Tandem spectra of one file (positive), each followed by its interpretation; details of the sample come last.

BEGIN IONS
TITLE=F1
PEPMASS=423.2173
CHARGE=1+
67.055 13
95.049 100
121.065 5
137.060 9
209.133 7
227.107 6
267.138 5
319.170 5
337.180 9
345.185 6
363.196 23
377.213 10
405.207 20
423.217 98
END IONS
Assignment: Composition C26H31O5+; not identified further. RT = 11.4 min Collision energy 30.
Annotated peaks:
  67.055 C5H7+
  95.049 C6H7O+
  121.065 C8H9O+
  137.060 C8H9O2+
  209.133 C16H17+
  227.107 C15H15O2+
  267.138 C18H19O2+
  319.170 C22H23O2+
  337.180 C22H25O3+ loss of C4H6O2
  345.185 C24H25O2+ loss of C2H6O3
  363.196 C24H27O3+ loss of C2H4O2
  405.207 C26H29O4+ loss of H2O
  423.217 precursor

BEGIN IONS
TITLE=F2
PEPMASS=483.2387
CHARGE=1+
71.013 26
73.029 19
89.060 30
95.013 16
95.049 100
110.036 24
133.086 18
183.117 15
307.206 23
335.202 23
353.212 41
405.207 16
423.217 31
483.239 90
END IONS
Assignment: Composition C28H35O7+; not identified further. RT = 11.4 min Collision energy 30.
Annotated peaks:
  71.013 C3H3O2+
  73.029 C3H5O2+
  95.013 C5H3O2+
  95.049 C6H7O+
  110.036 C6H6O2+•
  183.117 C14H15+
  307.206 C22H27O+
  335.202 C23H27O2+
  353.212 C23H29O3+
  405.207 C26H29O4+ loss of C2H6O3
  423.217 C26H31O5+ loss of C2H4O2
  483.239 precursor

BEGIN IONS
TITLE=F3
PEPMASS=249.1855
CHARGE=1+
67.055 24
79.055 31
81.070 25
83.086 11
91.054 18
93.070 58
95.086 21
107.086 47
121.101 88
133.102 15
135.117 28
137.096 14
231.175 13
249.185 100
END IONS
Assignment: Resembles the [M+H-H2O]+ spectrum of FA 18:3;O (m/z 277.2162); the precursor differs by -C2H4. Ion formula C16H25O2+. The link is tentative. RT = 11.5 min Collision energy 30.
Annotated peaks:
  67.055 C5H7+
  79.055 C6H7+
  81.070 C6H9+
  83.086 C6H11+
  91.054 C7H7+
  93.070 C7H9+
  95.086 C7H11+
  107.086 C8H11+
  121.101 C9H13+
  133.102 C10H13+
  135.117 C10H15+
  137.096 C9H13O+
  231.175 C16H23O+ loss of H2O
  249.185 precursor

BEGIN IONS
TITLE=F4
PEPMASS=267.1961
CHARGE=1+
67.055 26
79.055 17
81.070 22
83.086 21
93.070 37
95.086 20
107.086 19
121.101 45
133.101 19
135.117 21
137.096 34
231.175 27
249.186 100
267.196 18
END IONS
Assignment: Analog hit: FA 18:2;O3 | [M+H-2H2O]+ | delta -26.0157 | -C2H2. Ion formula C16H27O3+. The link is tentative. RT = 11.5 min Collision energy 30.
Annotated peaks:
  67.055 C5H7+
  79.055 C6H7+
  81.070 C6H9+
  83.086 C6H11+
  93.070 C7H9+
  95.086 C7H11+
  107.086 C8H11+
  121.101 C9H13+
  133.101 C10H13+
  135.117 C10H15+
  137.096 C9H13O+
  231.175 C16H23O+ loss of 2 H2O
  249.186 C16H25O2+ loss of H2O
  267.196 precursor

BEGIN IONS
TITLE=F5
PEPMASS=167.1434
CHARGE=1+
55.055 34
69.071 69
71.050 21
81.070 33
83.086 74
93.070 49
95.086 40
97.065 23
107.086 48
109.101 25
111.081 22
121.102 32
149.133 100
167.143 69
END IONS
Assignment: Composition C11H19O+; not identified further. RT = 11.5 min Collision energy 30.
Annotated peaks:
  55.055 C4H7+
  69.071 C5H9+ loss of C6H10O
  71.050 C4H7O+ loss of C7H12
  81.070 C6H9+ loss of C5H10O
  83.086 C6H11+ loss of C5H8O
  93.070 C7H9+ loss of C4H10O
  95.086 C7H11+ loss of C4H8O
  97.065 C6H9O+ loss of C5H10
  107.086 C8H11+ loss of C3H8O
  109.101 C8H13+ loss of C3H6O
  111.081 C7H11O+ loss of C4H8
  121.102 C9H13+ loss of C2H6O
  149.133 C11H17+ loss of H2O
  167.143 precursor

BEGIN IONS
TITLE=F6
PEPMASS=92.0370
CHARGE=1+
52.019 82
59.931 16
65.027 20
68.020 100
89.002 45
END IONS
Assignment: Unassigned. RT = 11.5 min Collision energy 30.

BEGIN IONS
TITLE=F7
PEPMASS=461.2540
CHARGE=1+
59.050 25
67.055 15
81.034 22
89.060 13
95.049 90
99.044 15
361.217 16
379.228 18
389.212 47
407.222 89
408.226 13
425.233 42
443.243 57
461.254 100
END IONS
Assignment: Composition C26H37O7+; not identified further. RT = 11.5 min Collision energy 30.
Annotated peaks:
  59.050 C3H7O+
  67.055 C5H7+
  81.034 C5H5O+
  95.049 C6H7O+
  99.044 C5H7O2+
  361.217 C25H29O2+
  379.228 C25H31O3+ loss of CH6O4
  389.212 C26H29O3+ loss of H8O4
  407.222 C26H31O4+ loss of 3 H2O
  425.233 C26H33O5+ loss of 2 H2O
  443.243 C26H35O6+ loss of H2O
  461.254 precursor

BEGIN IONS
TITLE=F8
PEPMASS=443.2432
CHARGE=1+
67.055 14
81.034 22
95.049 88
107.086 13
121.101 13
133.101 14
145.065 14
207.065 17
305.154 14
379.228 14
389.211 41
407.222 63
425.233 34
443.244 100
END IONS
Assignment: Composition C26H35O6+; not identified further. RT = 11.5 min Collision energy 30.
Annotated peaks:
  67.055 C5H7+
  81.034 C5H5O+
  95.049 C6H7O+
  107.086 C8H11+
  121.101 C9H13+
  133.101 C10H13+
  145.065 C10H9O+
  207.065 C11H11O4+
  379.228 C25H31O3+ loss of CH2O2 + H2O
  389.211 C26H29O3+ loss of 3 H2O
  407.222 C26H31O4+ loss of 2 H2O
  425.233 C26H33O5+ loss of H2O
  443.244 precursor

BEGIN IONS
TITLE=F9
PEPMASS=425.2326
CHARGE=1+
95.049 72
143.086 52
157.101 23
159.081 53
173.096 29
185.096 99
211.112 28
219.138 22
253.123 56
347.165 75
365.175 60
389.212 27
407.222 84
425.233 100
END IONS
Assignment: Composition C26H33O5+; not identified further. RT = 11.5 min Collision energy 30.
Annotated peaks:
  95.049 C6H7O+
  143.086 C11H11+
  157.101 C12H13+
  159.081 C11H11O+
  173.096 C12H13O+
  185.096 C13H13O+
  211.112 C15H15O+
  219.138 C14H19O2+
  253.123 C17H17O2+
  347.165 C23H23O3+ loss of C3H10O2
  365.175 C23H25O4+ loss of C3H8O
  389.212 C26H29O3+ loss of 2 H2O
  407.222 C26H31O4+ loss of H2O
  425.233 precursor

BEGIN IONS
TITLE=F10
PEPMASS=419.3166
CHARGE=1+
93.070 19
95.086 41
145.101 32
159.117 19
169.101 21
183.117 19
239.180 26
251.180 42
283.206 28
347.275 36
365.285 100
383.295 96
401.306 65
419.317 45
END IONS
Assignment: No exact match. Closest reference: 5beta-Bufol, CC(CCCC(C)(O)CO)C1CCC2C3C(O)CC4CC(O)CCC4(C)C3CC(O)C12C ([M+H-H2O]+ 435.3469), shifted by -16.0313 (-CH4). That gives C26H43O4+. The formula is firmer than the structure. RT = 11.6 min Collision energy 30.
Annotated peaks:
  93.070 C7H9+
  95.086 C7H11+
  145.101 C11H13+
  159.117 C12H15+
  169.101 C13H13+
  183.117 C14H15+
  347.275 C26H35+ loss of H8O4
  365.285 C26H37O+ loss of 3 H2O
  383.295 C26H39O2+ loss of 2 H2O
  419.317 precursor

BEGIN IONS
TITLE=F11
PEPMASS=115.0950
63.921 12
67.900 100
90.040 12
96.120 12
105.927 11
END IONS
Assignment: Unknown. RT = 11.6 min Collision energy 30.

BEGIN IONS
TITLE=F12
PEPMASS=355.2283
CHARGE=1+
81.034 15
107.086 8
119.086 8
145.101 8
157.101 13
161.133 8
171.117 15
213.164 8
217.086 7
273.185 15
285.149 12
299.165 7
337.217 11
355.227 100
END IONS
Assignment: Composition C23H31O3+; not identified further. RT = 11.7 min Collision energy 30.
Annotated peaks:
  81.034 C5H5O+
  107.086 C8H11+
  119.086 C9H11+
  145.101 C11H13+
  157.101 C12H13+
  161.133 C12H17+
  171.117 C13H15+
  213.164 C16H21+
  217.086 C13H13O3+
  273.185 C18H25O2+ loss of C5H6O
  285.149 C18H21O3+ loss of C5H10
  299.165 C19H23O3+ loss of C4H8
  337.217 C23H29O2+ loss of H2O
  355.227 precursor

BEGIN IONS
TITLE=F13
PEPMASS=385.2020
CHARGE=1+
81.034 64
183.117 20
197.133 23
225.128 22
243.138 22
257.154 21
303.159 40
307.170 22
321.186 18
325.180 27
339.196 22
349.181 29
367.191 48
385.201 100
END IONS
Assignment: Composition C23H29O5+; not identified further. RT = 11.7 min Collision energy 30.
Annotated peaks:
  81.034 C5H5O+
  183.117 C14H15+
  197.133 C15H17+
  225.128 C16H17O+
  243.138 C16H19O2+
  257.154 C17H21O2+
  303.159 C18H23O4+ loss of C5H6O
  307.170 C21H23O2+ loss of C2H6O3
  321.186 C22H25O2+ loss of CH2O2 + H2O
  325.180 C21H25O3+ loss of C2H4O2
  339.196 C22H27O3+ loss of CH2O2
  349.181 C23H25O3+ loss of 2 H2O
  367.191 C23H27O4+ loss of H2O
  385.201 precursor

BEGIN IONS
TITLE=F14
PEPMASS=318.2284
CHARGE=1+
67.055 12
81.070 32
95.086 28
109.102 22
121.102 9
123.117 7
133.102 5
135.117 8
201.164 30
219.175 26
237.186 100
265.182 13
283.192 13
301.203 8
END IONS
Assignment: Composition C16H32NO5+; not identified further. RT = 11.7 min Collision energy 30.
Annotated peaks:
  67.055 C5H7+
  81.070 C6H9+
  95.086 C7H11+
  109.102 C8H13+
  121.102 C9H13+
  123.117 C9H15+
  133.102 C10H13+
  135.117 C10H15+
  201.164 C15H21+
  219.175 C15H23O+ loss of CH9NO4
  237.186 C15H25O2+ loss of CH7NO3
  283.192 C16H27O4+ loss of H2O + NH3

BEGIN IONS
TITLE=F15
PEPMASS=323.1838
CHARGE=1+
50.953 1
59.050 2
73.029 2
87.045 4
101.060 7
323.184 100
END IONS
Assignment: C16H28NaO5+; most likely C16H28O5 as [M+Na]+. No structure assigned. This ion alone may not settle the call. RT = 11.7 min Collision energy 30.
Annotated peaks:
  59.050 C3H7O+
  73.029 C3H5O2+
  87.045 C4H7O2+
  101.060 C5H9O2+
  323.184 precursor

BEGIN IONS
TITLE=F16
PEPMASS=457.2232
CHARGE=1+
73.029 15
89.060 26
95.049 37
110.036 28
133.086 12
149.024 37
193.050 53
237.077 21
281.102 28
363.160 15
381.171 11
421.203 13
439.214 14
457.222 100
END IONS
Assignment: Level 4: C26H33O7+. RT = 11.7 min Collision energy 30.
Annotated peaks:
  73.029 C3H5O2+
  95.049 C6H7O+
  110.036 C6H6O2+•
  149.024 C8H5O3+
  193.050 C10H9O4+
  237.077 C12H13O5+
  281.102 C14H17O6+
  363.160 C23H23O4+ loss of C3H10O3
  381.171 C23H25O5+ loss of C3H8O2
  421.203 C26H29O5+ loss of 2 H2O
  457.222 precursor

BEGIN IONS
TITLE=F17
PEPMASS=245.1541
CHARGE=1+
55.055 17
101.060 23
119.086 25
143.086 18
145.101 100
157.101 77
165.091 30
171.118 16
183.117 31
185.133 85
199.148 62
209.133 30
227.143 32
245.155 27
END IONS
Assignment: Composition C16H21O2+; not identified further. RT = 11.8 min Collision energy 30.
Annotated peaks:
  55.055 C4H7+
  101.060 C5H9O2+
  119.086 C9H11+
  143.086 C11H11+
  145.101 C11H13+
  157.101 C12H13+ loss of C4H8O2
  165.091 C10H13O2+ loss of C6H8
  171.118 C13H15+ loss of C3H6O2
  183.117 C14H15+ loss of C2H6O2
  185.133 C14H17+ loss of C2H4O2
  199.148 C15H19+ loss of CH2O2
  209.133 C16H17+ loss of 2 H2O
  227.143 C16H19O+ loss of H2O
  245.155 precursor

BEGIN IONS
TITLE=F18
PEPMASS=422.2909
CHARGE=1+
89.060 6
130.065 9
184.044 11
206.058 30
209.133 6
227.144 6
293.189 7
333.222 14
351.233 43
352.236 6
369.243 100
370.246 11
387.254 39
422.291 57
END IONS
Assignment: C24H40NO5+; most likely C24H36O5 as [M+NH4]+. No structure assigned. Likely class: Steroids and steroid derivatives. RT = 11.8 min Collision energy 30.
Chance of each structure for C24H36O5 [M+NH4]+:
  12alpha-hydroxy-3,7-diketocholanic acid, CC(CCC(=O)O)C1CCC2C3C(=O)CC4CC(=O)CCC4(C)C3CC(O)C12C 0.21
  6,7-diketolithocholic acid, CC(CCC(=O)O)C1CCC2C3C(=O)C(=O)C4CC(O)CCC4(C)C3CCC12C 0.05
  CC(CCC(=O)O)C1CCC2C3CC(=O)C4=CC(O)CCC4(C)C3CC(O)C12C 0.03
  none of these 0.71
Annotated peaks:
  206.058 C11H10O4+•
  209.133 C16H17+
  227.144 C16H19O+
  293.189 C21H25O+
  333.222 C24H29O+ loss of H11NO4
  351.233 C24H31O2+ loss of H9NO3
  369.243 C24H33O3+ loss of 2 H2O + NH3
  387.254 C24H35O4+ loss of H2O + NH3
  422.291 precursor

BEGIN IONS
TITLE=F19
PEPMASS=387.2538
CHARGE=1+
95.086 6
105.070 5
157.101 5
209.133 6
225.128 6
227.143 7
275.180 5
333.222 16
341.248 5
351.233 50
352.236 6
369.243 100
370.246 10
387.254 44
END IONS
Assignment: Level 3: related to the [M+H-H2O]+ ion of 12-Ketolithocholic acid, CC(CCC(=O)O)C1CCC2C3CCC4CC(O)CCC4(C)C3CC(=O)C12C, with +O -H2 (+13.9793 Da). Ion formula C24H35O4+. The scaffold is a hypothesis. Co-elutes with F18, which gives this ion as a fragment: possibly formed in the source. RT = 11.8 min Collision energy 30.
Annotated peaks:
  95.086 C7H11+
  225.128 C16H17O+
  227.143 C16H19O+
  333.222 C24H29O+ loss of 3 H2O
  341.248 C23H33O2+ loss of CH2O2
  351.233 C24H31O2+ loss of 2 H2O
  369.243 C24H33O3+ loss of H2O
  387.254 precursor

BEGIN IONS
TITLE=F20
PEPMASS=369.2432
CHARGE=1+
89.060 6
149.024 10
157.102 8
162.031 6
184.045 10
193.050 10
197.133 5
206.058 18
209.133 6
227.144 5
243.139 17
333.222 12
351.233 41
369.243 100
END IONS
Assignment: Composition C24H33O3+; not identified further. Likely class: Steroids and steroid derivatives. Possibly formed in the source. RT = 11.8 min Collision energy 30.
Annotated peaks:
  149.024 C8H5O3+
  157.102 C12H13+
  162.031 C9H6O3+•
  197.133 C15H17+
  209.133 C16H17+
  227.144 C16H19O+
  243.139 C16H19O2+
  333.222 C24H29O+ loss of 2 H2O
  351.233 C24H31O2+ loss of H2O
  369.243 precursor

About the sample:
MS platform: Thermo Scientific Q Exactive Plus
